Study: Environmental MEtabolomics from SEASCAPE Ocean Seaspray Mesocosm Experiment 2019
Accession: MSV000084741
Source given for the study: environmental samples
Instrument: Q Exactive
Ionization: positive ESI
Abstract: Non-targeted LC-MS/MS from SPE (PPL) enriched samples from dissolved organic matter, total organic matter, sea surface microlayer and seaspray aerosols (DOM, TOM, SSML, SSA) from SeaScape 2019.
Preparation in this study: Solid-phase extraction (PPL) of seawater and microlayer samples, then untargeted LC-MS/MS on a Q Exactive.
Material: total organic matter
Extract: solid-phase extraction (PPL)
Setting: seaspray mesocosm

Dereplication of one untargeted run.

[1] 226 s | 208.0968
strong (>30%): 72.0442 [C3H6NO+] 154.0863 [C8H12NO2+ (C3H2O lost)] 208.0971 [C11H14NO3+ (precursor)]
medium (5-30%): 180.1019 [C10H14NO2+ (CO lost)]
weak (<5%): 107.0491 135.0441 162.0545 162.0907 163.0390 166.0606 176.1063 180.0660 190.0323 190.0842 190.1209
What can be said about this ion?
Ion formula C11H14NO3+; adduct and structure open.

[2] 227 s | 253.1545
strong (>30%): 208.0970 [C11H14NO3+ (C2H7N lost)]
medium (5-30%): 72.0443 [C3H6NO+] 154.0865 [C8H12NO2+ (C5H9NO lost)] 180.1021 [C10H14NO2+ (C3H7NO lost)] 253.1551 [C13H21N2O3+ (precursor)]
weak (<5%): 163.0394 226.1075
Which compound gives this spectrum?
Likely formula C13H20N2O3 ([M+H]+, ion C13H21N2O3+).
Ranked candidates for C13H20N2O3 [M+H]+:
  COc1ccc(OC(=O)N(C)C)c(CN(C)C)c1 6%
  COc1ccc(CN(C)C)c(OC(=O)N(C)C)c1 4%
  none of these 90%

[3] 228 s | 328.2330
strong (>30%): 89.0595 [C4H9O2+] 133.0860 [C6H13O3+]
medium (5-30%): 103.0389 [C4H7O3+] 107.0703 [C4H11O3+] 110.0711 117.0546 [C5H9O3+] 122.0714 123.0792 177.1121 [C8H17O4+] 195.1226 [C8H19O5+] 283.1750 [C12H27O7+ (C2H7N lost)]
weak (<5%): 72.0806 86.0962 90.0630 93.0697 116.0709 124.0873 134.0892 139.0979 151.0962 167.0930 182.0501 215.1400 239.1504 249.1362 253.1122 268.1548 301.1184
What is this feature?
Likely formula C14H30O7 ([M+NH4]+, ion C14H34NO7+). Likely class: Organooxygen compounds.
Ranked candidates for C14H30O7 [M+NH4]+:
  CCOCCOCCOCCOCCOCCOCCO 48%
  CCC(O)COCCOCCOCCOCCOCCO 3%
  none of these 49%

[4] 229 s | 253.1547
strong (>30%): 180.1020 [C10H14NO2+ (C3H7NO lost)] 208.0968 [C11H14NO3+ (C2H7N lost)]
medium (5-30%): 72.0442 [C3H6NO+] 154.0864 [C8H12NO2+ (C5H9NO lost)] 253.1551 [C13H21N2O3+ (precursor)]
weak (<5%): 89.0596 135.0439 163.0391 226.1077
Annotation?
Likely formula C13H20N2O3 ([M+H]+, ion C13H21N2O3+).
Ranked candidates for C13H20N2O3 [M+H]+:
  COc1ccc(OC(=O)N(C)C)c(CN(C)C)c1 6%
  COc1ccc(CN(C)C)c(OC(=O)N(C)C)c1 4%
  none of these 90%

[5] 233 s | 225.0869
strong (>30%): 225.0868 [C10H13N2O4+ (precursor)]
medium (5-30%): 161.0711 [C9H9N2O+ (CH2O2 + H2O lost)] 164.0709 [C9H10NO2+ (CH3NO2 lost)] 179.0816 [C9H11N2O2+ (CH2O2 lost)] 207.0766 [C10H11N2O3+ (H2O lost)]
weak (<5%): 72.0805 [C4H10N+] 86.0961 93.0705 [C7H9+] 100.1123 105.0339 [C7H5O+] 107.0860 [C8H11+] 109.0651 [C7H9O+] 120.0811 [C8H10N+] 137.0966 [C9H13O+ (CN2O3 lost)] 147.0554 [C8H7N2O+ (C2H6O3 lost)] 154.1595 165.0912 169.1014 179.1071 180.0894 [C9H12N2O2+•] 181.0431 183.1167 189.0662 [C10H9N2O2+ (2 H2O lost)] 197.0715 197.0943 197.1328 207.1160 219.0819
Identity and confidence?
Likely formula C10H12N2O4 ([M+H]+, ion C10H13N2O4+).
